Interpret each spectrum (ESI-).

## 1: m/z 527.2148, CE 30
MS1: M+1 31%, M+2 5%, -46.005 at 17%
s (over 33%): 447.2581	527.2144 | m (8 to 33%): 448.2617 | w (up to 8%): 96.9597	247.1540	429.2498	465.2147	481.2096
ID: Ion formula C22H39O12S-; adduct and structure open. Class: Fatty Acyls. Confidence 0.96. tR 292 s.
Peak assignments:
  96.9597 = HO4S-
  447.2581 = C22H39O9-
  465.2147 = C21H37O9S-
  481.2096 = C21H37O10S-
  527.2144 = precursor

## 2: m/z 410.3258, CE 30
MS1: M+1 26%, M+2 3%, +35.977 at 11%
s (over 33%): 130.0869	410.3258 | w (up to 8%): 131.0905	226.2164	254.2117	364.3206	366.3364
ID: Ion formula C24H44NO4-; adduct and structure open. Confidence 1.00. tR 293 s.
Peak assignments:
  130.0869 = C6H12NO2-
  254.2117 = C15H28NO2-
  410.3258 = precursor

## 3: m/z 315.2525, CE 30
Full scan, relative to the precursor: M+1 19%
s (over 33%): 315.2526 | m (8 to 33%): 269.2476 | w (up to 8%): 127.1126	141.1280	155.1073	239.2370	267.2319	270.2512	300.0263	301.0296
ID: Ion formula C18H35O4-; adduct and structure open. Confidence 1.00. tR 294 s.
Peak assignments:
  127.1126 = C8H15O-
  141.1280 = C9H17O-
  155.1073 = C9H15O2-
  239.2370 = C16H31O-
  267.2319 = C17H31O2-
  269.2476 = C17H33O2-
  315.2526 = precursor

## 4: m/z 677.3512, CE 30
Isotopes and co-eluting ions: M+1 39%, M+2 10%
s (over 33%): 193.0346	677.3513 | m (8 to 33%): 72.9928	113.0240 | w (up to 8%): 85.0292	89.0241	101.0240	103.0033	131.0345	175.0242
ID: Level 3: C36H54O12 | [M-H]- | Medicagenic acid 3-O-b-D-glucuronide or isomer | C1C2C3=CCC4C5(C)CC(O)C(OC6OC(C(=O)O)C(O)C(O)C6O)C(C)(C(=O)O)C5CCC4(C)C3(C)CCC2(C(=O)O)CCC1(C)C. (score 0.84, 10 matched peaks). tR 294 s.
Peak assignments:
  72.9928 = C2HO3-
  89.0241 = C3H5O3-
  101.0240 = C4H5O3-
  113.0240 = C5H5O3-
  131.0345 = C5H7O4-
  175.0242 = C6H7O6-
  193.0346 = C6H9O7-
  677.3513 = precursor

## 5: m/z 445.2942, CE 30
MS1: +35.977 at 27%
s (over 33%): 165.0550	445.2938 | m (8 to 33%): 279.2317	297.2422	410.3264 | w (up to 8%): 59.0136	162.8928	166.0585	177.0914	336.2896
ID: Likely formula C27H42O5 ([M-H]-, ion C27H41O5-). Confidence 1.00. tR 294 s.
Peak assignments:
  59.0136 = C2H3O2-
  165.0550 = C9H9O3-
  177.0914 = C11H13O2-
  279.2317 = C18H31O2-
  297.2422 = C18H33O3-
  445.2938 = precursor
Ranked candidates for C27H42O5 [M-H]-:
  CCCCCCC(CC=CCCCCCCCC(=O)O)OC(=O)CCc1ccc(O)cc1 (in silico) 0.09
  CCCCCCC(O)CC=CCCCCCCCC(=O)Oc1ccc(CCC(=O)O)cc1 (in silico) 0.03
  other 0.88

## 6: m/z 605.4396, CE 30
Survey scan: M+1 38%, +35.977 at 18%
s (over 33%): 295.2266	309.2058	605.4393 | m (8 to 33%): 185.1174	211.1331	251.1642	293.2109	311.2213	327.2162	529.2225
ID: Ion formula probably C36H61O7-. Confidence 0.56. tR 294 s.
Peak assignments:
  185.1174 = C10H17O3-
  211.1331 = C12H19O3-
  251.1642 = C15H23O3-
  293.2109 = C18H29O3-
  295.2266 = C18H31O3-
  309.2058 = C18H29O4-
  311.2213 = C18H31O4-
  327.2162 = C18H31O5-
  605.4393 = precursor

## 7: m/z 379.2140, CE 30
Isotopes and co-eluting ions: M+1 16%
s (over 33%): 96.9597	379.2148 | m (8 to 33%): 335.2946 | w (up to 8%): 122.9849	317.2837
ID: Likely formula C18H36O6S ([M-H]-, ion C18H35O6S-). Confidence 0.98. tR 294 s.
Peak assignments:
  96.9597 = HO4S-
  379.2148 = precursor
Ranked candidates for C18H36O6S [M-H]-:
  10-sulfooxyoctadecanoic acid, CCCCCCCCC(CCCCCCCCC(=O)O)OS(=O)(=O)O 0.12
  9-sulfooxyoctadecanoic acid, CCCCCCCCCC(CCCCCCCC(=O)O)OS(=O)(=O)O 0.09
  CCCCCCC(CCCCCCCCCCC(=O)O)OS(=O)(=O)O (in silico) 0.04
  other 0.75

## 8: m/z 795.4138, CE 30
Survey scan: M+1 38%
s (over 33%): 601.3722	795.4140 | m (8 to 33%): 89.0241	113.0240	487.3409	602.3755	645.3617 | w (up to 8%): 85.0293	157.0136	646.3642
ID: Likely formula C41H64O15 ([M-H]-, ion C41H63O15-). Confidence 1.00. tR 295 s.
Peak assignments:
  85.0293 = C4H5O2-
  89.0241 = C3H5O3-
  113.0240 = C5H5O3-
  157.0136 = C6H5O5-
  487.3409 = C30H47O5-
  601.3722 = C35H53O8-
  645.3617 = C36H53O10-
  795.4140 = precursor

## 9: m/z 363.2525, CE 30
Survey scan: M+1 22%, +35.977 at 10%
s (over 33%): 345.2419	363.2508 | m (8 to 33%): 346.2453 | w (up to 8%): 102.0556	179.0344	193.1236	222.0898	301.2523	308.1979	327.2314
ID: Likely formula C22H36O4 ([M-H]-, ion C22H35O4-). Confidence 0.97. tR 296 s.
Peak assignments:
  179.0344 = C9H7O4-
  301.2523 = C21H33O-
  345.2419 = C22H33O3-
  363.2508 = precursor
Ranked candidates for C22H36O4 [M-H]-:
  16,16-dimethyl Prostaglandin A1, CCCCC(C)(C)C(O)C=CC1C=CC(=O)C1CCCCCCC(=O)O 0.19
  other 0.81

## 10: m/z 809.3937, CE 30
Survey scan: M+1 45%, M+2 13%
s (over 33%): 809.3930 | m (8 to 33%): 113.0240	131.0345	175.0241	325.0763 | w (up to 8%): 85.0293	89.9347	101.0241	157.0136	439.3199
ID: Likely formula C41H62O16 ([M-H]-, ion C41H61O16-). Confidence 0.99. tR 297 s.
Peak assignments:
  85.0293 = C4H5O2-
  101.0241 = C4H5O3-
  113.0240 = C5H5O3-
  131.0345 = C5H7O4-
  157.0136 = C6H5O5-
  175.0241 = C6H7O6-
  325.0763 = C11H17O11-
  439.3199 = C29H43O3-
  809.3930 = precursor

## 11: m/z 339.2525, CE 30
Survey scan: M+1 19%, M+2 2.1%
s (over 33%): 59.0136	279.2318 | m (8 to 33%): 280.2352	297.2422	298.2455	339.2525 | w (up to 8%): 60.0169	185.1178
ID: Ion formula C20H35O4-; adduct and structure open. Class: Fatty Acyls. Confidence 1.00. tR 298 s.
Peak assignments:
  59.0136 = C2H3O2-
  279.2318 = C18H31O2-
  297.2422 = C18H33O3-
  339.2525 = precursor

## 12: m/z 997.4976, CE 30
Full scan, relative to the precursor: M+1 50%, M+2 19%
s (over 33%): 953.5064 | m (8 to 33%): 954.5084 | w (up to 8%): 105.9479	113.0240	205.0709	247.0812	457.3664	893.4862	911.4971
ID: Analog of 3-(4'O-Malonyl)Rha(1-2)Gal(1-2)GluA-Soyasaponenol B( NMR) (CC1OC(OC2C(OC3C(OC4CCC5(C)C(CCC6(C)C5CC=C5C7CC(C)(C)CC(O)C7(C)CCC56C)C4(C)CO)OC(C(=O)O)C(O)C3O)OC(CO)C(O)C2O)C(O)C(O)C1OC(=O)CC(=O)O); mass difference -30.0106, -CH2O. Likely C50H78O20, observed as [M-H]-. The link is tentative. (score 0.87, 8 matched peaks). tR 300 s.
Peak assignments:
  113.0240 = C5H5O3-
  205.0709 = C8H13O6-
  247.0812 = C10H15O7-
  457.3664 = C30H49O3-
  893.4862 = C47H73O16-
  911.4971 = C47H75O17-
  953.5064 = C49H77O18-

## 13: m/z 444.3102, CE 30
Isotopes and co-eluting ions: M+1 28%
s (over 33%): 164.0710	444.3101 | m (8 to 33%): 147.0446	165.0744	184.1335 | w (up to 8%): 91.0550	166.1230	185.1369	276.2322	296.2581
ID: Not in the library, but it fragments like FA 18:1 amide of phenylalanine offset by +15.9949 = +O. Likely C27H43NO4, observed as [M-H]-. The scaffold is a hypothesis. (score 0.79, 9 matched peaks). tR 301 s.
Peak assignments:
  91.0550 = C7H7-
  147.0446 = C9H7O2-
  164.0710 = C9H10NO2-
  296.2581 = C18H34NO2-
  444.3101 = precursor

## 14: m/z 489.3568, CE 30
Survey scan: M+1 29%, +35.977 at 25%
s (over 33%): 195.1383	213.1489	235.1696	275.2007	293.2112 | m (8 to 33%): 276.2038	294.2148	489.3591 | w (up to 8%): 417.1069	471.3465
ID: Ion formula C30H49O5-; adduct and structure open. Confidence 0.98. tR 301 s.
Peak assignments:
  195.1383 = C12H19O2-
  213.1489 = C12H21O3-
  235.1696 = C15H23O2-
  275.2007 = C18H27O2-
  293.2112 = C18H29O3-
  471.3465 = C30H47O4-
  489.3591 = precursor

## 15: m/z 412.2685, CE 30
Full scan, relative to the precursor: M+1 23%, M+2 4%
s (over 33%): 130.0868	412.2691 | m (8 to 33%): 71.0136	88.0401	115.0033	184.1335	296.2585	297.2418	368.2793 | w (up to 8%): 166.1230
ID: Likely formula C22H39NO6 ([M-H]-, ion C22H38NO6-). Class: Carboxylic acids and derivatives. Confidence 0.97. tR 301 s.
Peak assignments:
  71.0136 = C3H3O2-
  88.0401 = C3H6NO2-
  115.0033 = C4H3O4-
  130.0868 = C6H12NO2-
  166.1230 = C10H16NO-
  184.1335 = C10H18NO2-
  296.2585 = C18H34NO2-
  297.2418 = C18H33O3-
  368.2793 = C21H38NO4-
  412.2691 = precursor

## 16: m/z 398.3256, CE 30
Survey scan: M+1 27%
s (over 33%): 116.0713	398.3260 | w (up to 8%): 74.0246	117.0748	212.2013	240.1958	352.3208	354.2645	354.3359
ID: Ion formula C23H44NO4-; adduct and structure open. Class: Carboxylic acids and derivatives. Confidence 1.00. tR 302 s.
Peak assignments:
  116.0713 = C5H10NO2-
  352.3208 = C22H42NO2-
  354.3359 = C22H44NO2-
  398.3260 = precursor

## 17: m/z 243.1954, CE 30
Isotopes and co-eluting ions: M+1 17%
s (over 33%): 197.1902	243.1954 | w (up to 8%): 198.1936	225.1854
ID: Ion formula C14H27O3-; adduct and structure open. Confidence 1.00. tR 302 s.
Peak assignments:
  197.1902 = C13H25O-
  243.1954 = precursor

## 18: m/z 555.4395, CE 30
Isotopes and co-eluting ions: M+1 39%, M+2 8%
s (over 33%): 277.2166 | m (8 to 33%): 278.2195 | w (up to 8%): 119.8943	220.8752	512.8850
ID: Ion formula C36H59O4-; adduct and structure open. Confidence 0.99. tR 302 s.
Peak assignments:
  277.2166 = C18H29O2-

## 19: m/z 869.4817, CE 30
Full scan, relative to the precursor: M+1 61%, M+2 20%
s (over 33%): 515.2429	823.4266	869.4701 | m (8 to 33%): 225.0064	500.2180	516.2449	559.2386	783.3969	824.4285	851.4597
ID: Unassigned. tR 302 s.

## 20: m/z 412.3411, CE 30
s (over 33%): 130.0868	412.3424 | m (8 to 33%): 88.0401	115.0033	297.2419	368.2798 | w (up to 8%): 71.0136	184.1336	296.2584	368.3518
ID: Ion formula C24H46NO4-; adduct and structure open. Class: Carboxylic acids and derivatives. Confidence 1.00. tR 302 s.
Peak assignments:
  71.0136 = C3H3O2-
  88.0401 = C3H6NO2-
  115.0033 = C4H3O4-
  130.0868 = C6H12NO2-
  184.1336 = C10H18NO2-
  296.2584 = C18H34NO2-
  297.2419 = C18H33O3-
  368.2798 = C21H38NO4-
  368.3518 = C23H46NO2-
  412.3424 = precursor

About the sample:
Organism: Medicago sativa (alfalfa silage)
Instrument: Thermo Orbitrap Exploris 120
Material: alfalfa silage
Treatment: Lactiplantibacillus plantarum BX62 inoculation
Method: negative mode
Sample metadata: chromatography: Reversed phase; Phenomenex Kinetex HILIC (50 x 2.1 mm, 2.6 μm); sample source: BX62 Silage; factor: BX62 inoculation
Title: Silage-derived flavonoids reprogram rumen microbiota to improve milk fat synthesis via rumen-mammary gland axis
